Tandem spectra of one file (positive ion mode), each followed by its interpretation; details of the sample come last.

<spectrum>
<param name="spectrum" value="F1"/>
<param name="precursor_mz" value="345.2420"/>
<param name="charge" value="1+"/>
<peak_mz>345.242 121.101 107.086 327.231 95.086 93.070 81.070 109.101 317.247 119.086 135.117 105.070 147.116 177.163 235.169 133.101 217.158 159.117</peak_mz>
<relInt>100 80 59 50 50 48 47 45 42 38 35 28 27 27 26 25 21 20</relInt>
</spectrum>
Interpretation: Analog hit: 1-Naphthalenecarboxylic acid, 5-[2-(3-furanyl)ethyl]decahydro-1,4a-dimethyl-6-methylene-, (1S,4aS,5R)- | C=C1CCC2C(C)(C(=O)O)CCCC2(C)C1CCc1ccoc1 | [M+H]+ | delta +28.0313 | +C2H4. Ion C22H33O3+, neutral C22H32O3. Treat the relationship as a lead only. RT = 12.4 min.
Assigned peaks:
- m/z 345.242 C22H33O3+ (precursor)
- m/z 327.231 C22H31O2+ (loss of H2O)
- m/z 235.169 C15H23O2+ (loss of C7H10O)
- m/z 177.163 C13H21+ (loss of C9H12O3)
- m/z 159.117 C12H15+ (loss of C10H18O3)
- m/z 147.116 C11H15+ (loss of C11H18O3)
- m/z 135.117 C10H15+
- m/z 133.101 C10H13+
- m/z 121.101 C9H13+
- m/z 119.086 C9H11+
- m/z 109.101 C8H13+
- m/z 107.086 C8H11+
- m/z 105.070 C8H9+
- m/z 95.086 C7H11+
- m/z 93.070 C7H9+
- m/z 81.070 C6H9+

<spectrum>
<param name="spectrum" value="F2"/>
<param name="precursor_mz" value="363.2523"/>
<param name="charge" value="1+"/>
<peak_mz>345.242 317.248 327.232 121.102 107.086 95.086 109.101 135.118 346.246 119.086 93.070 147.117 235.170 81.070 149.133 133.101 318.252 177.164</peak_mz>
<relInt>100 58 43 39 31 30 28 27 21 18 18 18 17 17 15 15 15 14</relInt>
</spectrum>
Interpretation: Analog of copalic acid (C=C1CCC2C(C)(C)CCCC2(C)C1CCC(C)=CC(=O)O); mass difference +58.0055, +C2H2O2. Formula C22H34O4, [M+H]+. The link is tentative. RT = 12.4 min.
Assigned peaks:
- m/z 345.242 C22H33O3+ (loss of H2O)
- m/z 327.232 C22H31O2+ (loss of 2 H2O)
- m/z 317.248 C21H33O2+ (loss of CH2O2)
- m/z 235.170 C15H23O2+ (loss of C7H12O2)
- m/z 177.164 C13H21+ (loss of C9H14O4)
- m/z 147.117 C11H15+
- m/z 135.118 C10H15+
- m/z 133.101 C10H13+
- m/z 121.102 C9H13+
- m/z 119.086 C9H11+
- m/z 109.101 C8H13+
- m/z 107.086 C8H11+
- m/z 95.086 C7H11+
- m/z 93.070 C7H9+
- m/z 81.070 C6H9+

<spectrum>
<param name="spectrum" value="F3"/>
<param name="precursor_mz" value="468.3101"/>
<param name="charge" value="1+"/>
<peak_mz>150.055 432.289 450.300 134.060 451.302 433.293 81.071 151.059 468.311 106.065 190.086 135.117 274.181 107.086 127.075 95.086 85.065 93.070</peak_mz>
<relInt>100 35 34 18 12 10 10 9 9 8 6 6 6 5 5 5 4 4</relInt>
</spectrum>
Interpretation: Ion C29H42NO4+, likely [M+H]+ of C29H41NO4; structure open. Likely class: Prenol lipids. Estimated probability 0.91. RT = 13.2 min.
Ranked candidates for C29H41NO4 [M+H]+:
- 48% Xanthomonic acid, CC(=CCCC(C)=CCc1cc(C(=O)O)ccc1N)CCC=C(C)CCC=C(C)CCC(=O)O
- 52% none of these
Assigned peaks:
- m/z 468.311 C29H42NO4+ (precursor)
- m/z 450.300 C29H40NO3+ (loss of H2O)
- m/z 432.289 C29H38NO2+ (loss of 2 H2O)
- m/z 274.181 C17H24NO2+ (loss of C12H18O2)
- m/z 190.086 C11H12NO2+
- m/z 150.055 C8H8NO2+
- m/z 135.117 C10H15+
- m/z 134.060 C8H8NO+
- m/z 127.075 C7H11O2+
- m/z 107.086 C8H11+
- m/z 106.065 C7H8N+
- m/z 95.086 C7H11+
- m/z 93.070 C7H9+
- m/z 85.065 C5H9O+
- m/z 81.071 C6H9+

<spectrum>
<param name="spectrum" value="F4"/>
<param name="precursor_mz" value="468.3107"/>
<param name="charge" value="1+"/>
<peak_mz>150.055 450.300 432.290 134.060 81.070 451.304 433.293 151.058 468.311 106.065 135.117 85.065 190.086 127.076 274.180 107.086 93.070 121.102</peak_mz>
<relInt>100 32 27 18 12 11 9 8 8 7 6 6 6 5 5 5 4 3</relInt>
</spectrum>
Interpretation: Ion C29H42NO4+, likely [M+H]+ of C29H41NO4; structure open. Likely class: Prenol lipids. Estimated probability 0.91. RT = 13.2 min.
Ranked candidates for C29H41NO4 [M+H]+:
- 48% Xanthomonic acid, CC(=CCCC(C)=CCc1cc(C(=O)O)ccc1N)CCC=C(C)CCC=C(C)CCC(=O)O
- 52% none of these
Assigned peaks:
- m/z 468.311 C29H42NO4+ (precursor)
- m/z 450.300 C29H40NO3+ (loss of H2O)
- m/z 432.290 C29H38NO2+ (loss of 2 H2O)
- m/z 274.180 C17H24NO2+ (loss of C12H18O2)
- m/z 190.086 C11H12NO2+
- m/z 150.055 C8H8NO2+
- m/z 135.117 C10H15+
- m/z 134.060 C8H8NO+
- m/z 127.076 C7H11O2+
- m/z 107.086 C8H11+
- m/z 106.065 C7H8N+
- m/z 93.070 C7H9+
- m/z 85.065 C5H9O+
- m/z 81.070 C6H9+

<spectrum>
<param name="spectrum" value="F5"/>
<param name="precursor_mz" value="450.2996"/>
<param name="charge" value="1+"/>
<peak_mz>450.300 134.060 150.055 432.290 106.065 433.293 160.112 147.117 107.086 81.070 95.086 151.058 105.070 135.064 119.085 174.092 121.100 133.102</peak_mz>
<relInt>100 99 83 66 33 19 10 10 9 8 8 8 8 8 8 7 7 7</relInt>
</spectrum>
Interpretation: Ion formula probably C29H40NO3+. Estimated probability 0.70. RT = 13.2 min.
Assigned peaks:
- m/z 450.300 C29H40NO3+ (precursor)
- m/z 432.290 C29H38NO2+ (loss of H2O)
- m/z 174.092 C11H12NO+
- m/z 160.112 C11H14N+
- m/z 150.055 C8H8NO2+
- m/z 147.117 C11H15+
- m/z 134.060 C8H8NO+
- m/z 133.102 C10H13+
- m/z 121.100 C9H13+
- m/z 119.085 C9H11+
- m/z 107.086 C8H11+
- m/z 106.065 C7H8N+
- m/z 105.070 C8H9+
- m/z 95.086 C7H11+
- m/z 81.070 C6H9+

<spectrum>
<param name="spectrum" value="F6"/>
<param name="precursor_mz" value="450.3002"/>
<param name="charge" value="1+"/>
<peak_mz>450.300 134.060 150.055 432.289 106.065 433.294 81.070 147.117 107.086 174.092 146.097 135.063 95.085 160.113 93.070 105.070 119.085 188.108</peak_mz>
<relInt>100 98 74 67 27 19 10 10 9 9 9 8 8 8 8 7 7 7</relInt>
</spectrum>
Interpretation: Ion formula probably C29H40NO3+. Estimated probability 0.70. RT = 13.2 min.
Assigned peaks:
- m/z 450.300 C29H40NO3+ (precursor)
- m/z 432.289 C29H38NO2+ (loss of H2O)
- m/z 188.108 C12H14NO+
- m/z 174.092 C11H12NO+
- m/z 160.113 C11H14N+
- m/z 150.055 C8H8NO2+
- m/z 147.117 C11H15+
- m/z 146.097 C10H12N+
- m/z 134.060 C8H8NO+
- m/z 119.085 C9H11+
- m/z 107.086 C8H11+
- m/z 106.065 C7H8N+
- m/z 105.070 C8H9+
- m/z 95.085 C7H11+
- m/z 93.070 C7H9+
- m/z 81.070 C6H9+

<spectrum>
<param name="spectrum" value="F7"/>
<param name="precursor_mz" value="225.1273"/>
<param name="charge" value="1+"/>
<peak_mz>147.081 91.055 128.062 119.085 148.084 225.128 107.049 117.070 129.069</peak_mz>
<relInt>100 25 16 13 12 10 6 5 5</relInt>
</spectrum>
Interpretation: Composition C16H17O+; not identified further. Estimated probability 1.00. RT = 13.6 min.
Assigned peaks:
- m/z 225.128 C16H17O+ (precursor)
- m/z 147.081 C10H11O+ (loss of C6H6)
- m/z 129.069 C10H9+ (loss of C6H8O)
- m/z 128.062 C10H8+•
- m/z 119.085 C9H11+ (loss of C7H6O)
- m/z 117.070 C9H9+ (loss of C7H8O)
- m/z 107.049 C7H7O+ (loss of C9H10)
- m/z 91.055 C7H7+ (loss of C9H10O)

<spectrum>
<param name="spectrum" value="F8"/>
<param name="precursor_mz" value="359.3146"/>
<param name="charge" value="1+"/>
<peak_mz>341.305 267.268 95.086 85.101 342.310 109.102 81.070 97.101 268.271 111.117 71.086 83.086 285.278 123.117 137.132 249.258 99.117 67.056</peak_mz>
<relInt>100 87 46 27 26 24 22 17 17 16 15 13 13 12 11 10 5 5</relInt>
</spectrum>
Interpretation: Tentative: MG 18:0 (C21H42O4, [M+H]+). Belongs to monoacylglycerol. RT = 16.3 min.
Assigned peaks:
- m/z 341.305 C21H41O3+ (loss of H2O)
- m/z 285.278 C18H37O2+ (loss of C3H6O2)
- m/z 267.268 C18H35O+ (loss of C3H8O3)
- m/z 249.258 C18H33+ (loss of C3H10O4)
- m/z 137.132 C10H17+
- m/z 123.117 C9H15+
- m/z 111.117 C8H15+
- m/z 109.102 C8H13+
- m/z 99.117 C7H15+
- m/z 97.101 C7H13+
- m/z 95.086 C7H11+
- m/z 85.101 C6H13+
- m/z 83.086 C6H11+
- m/z 81.070 C6H9+
- m/z 71.086 C5H11+

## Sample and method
Organism: Burkholderia
MS platform: impact
Sample metadata: extract: solid-phase extraction; strain: Burkholderia thailandensis E264; medium: LB; time: 24 h
Dataset: Burkholderia trimethoprim LB
MassIVE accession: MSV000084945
